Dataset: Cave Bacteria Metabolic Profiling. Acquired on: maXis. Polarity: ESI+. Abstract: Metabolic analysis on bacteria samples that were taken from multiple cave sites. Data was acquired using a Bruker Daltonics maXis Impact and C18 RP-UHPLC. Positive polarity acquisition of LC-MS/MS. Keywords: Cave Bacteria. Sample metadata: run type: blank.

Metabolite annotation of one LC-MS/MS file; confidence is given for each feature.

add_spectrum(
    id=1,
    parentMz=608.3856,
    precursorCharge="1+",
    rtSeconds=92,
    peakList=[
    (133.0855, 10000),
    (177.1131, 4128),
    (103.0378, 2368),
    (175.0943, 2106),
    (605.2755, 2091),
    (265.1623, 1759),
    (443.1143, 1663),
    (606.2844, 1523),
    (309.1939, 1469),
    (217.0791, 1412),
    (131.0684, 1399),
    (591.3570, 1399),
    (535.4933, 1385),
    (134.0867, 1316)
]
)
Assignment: HO-PEG13-OH, OCCOCCOCCOCCOCCOCCOCCOCCOCCOCCOCCOCCOCCO; C26H54O14, [M+NH4]+. No standard was run. Confidence 0.92.
Peaks:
m/z 103.0378 C4H7O3+
m/z 133.0855 C6H13O3+ (piece *CCOCCOCCO)
m/z 177.1131 C8H17O4+ (piece *CCOCCOCCOCCO)
m/z 265.1623 C12H25O6+ (piece *CCOCCOCCOCCOCCOCCO)
m/z 591.3570 C26H55O14+ loss of NH3
Candidates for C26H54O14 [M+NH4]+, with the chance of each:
HO-PEG13-OH, OCCOCCOCCOCCOCCOCCOCCOCCOCCOCCOCCOCCOCCO: 0.92
other: 0.08

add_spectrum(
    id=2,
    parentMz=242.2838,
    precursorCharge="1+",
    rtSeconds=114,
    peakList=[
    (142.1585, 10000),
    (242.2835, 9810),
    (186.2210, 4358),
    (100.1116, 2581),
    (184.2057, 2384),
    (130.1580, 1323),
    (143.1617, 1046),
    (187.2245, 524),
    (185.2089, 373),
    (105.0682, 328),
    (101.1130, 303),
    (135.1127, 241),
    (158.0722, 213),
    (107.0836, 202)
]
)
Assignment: Tetrabutylammonium, CCCC[N+](CCCC)(CCCC)CCCC; C16H36N, [M]+. No standard was run. Confidence 0.95.
Peaks:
m/z 100.1116 C6H14N+
m/z 130.1580 C8H20N+
m/z 142.1585 C9H20N+
m/z 184.2057 C12H26N+ loss of C4H10
m/z 186.2210 C12H28N+ loss of C4H8
m/z 242.2835 precursor
Candidates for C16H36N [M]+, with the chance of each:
Tetrabutylammonium, CCCC[N+](CCCC)(CCCC)CCCC: 0.95
other: 0.05

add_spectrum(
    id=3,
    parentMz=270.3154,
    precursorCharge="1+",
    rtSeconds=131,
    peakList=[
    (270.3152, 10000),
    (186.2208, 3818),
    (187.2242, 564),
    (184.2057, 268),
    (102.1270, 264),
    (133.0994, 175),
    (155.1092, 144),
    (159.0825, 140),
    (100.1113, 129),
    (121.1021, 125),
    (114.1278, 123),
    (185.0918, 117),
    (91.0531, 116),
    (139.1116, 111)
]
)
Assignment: The ion is C18H40N+. Confidence 1.00.
Peaks:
m/z 102.1270 C6H16N+
m/z 184.2057 C12H26N+ loss of C6H14
m/z 186.2208 C12H28N+ loss of C6H12
m/z 270.3152 precursor

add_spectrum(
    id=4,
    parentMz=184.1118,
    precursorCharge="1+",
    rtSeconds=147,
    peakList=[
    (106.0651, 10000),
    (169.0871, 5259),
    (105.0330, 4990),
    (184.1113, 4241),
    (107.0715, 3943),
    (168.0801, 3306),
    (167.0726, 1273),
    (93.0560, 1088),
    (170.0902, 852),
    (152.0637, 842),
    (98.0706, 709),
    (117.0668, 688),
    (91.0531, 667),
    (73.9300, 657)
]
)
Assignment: C13H14N+; most likely C13H13N as [M+H]+. No structure assigned. Confidence 0.99.
Peaks:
m/z 91.0531 C7H7+ loss of C6H7N
m/z 106.0651 C7H8N+ loss of C6H6
m/z 168.0801 C12H10N+ loss of CH4
m/z 184.1113 precursor
Candidates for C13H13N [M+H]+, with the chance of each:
3-Methyl-N-phenylaniline, Cc1cccc(Nc2ccccc2)c1: 0.29
N-Methyldiphenylamine, CN(c1ccccc1)c1ccccc1: 0.05
4-methyl-N-phenylaniline, Cc1ccc(Nc2ccccc2)cc1: 0.05
other: 0.61

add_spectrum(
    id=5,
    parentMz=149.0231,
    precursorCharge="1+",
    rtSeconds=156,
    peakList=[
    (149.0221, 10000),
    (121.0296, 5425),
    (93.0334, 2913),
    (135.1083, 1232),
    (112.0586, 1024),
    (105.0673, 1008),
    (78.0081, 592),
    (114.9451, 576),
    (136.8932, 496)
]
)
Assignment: The ion is C8H5O3+. Confidence 0.99.
Peaks:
m/z 93.0334 C6H5O+ loss of C2O2
m/z 121.0296 C7H5O2+ loss of CO
m/z 149.0221 precursor
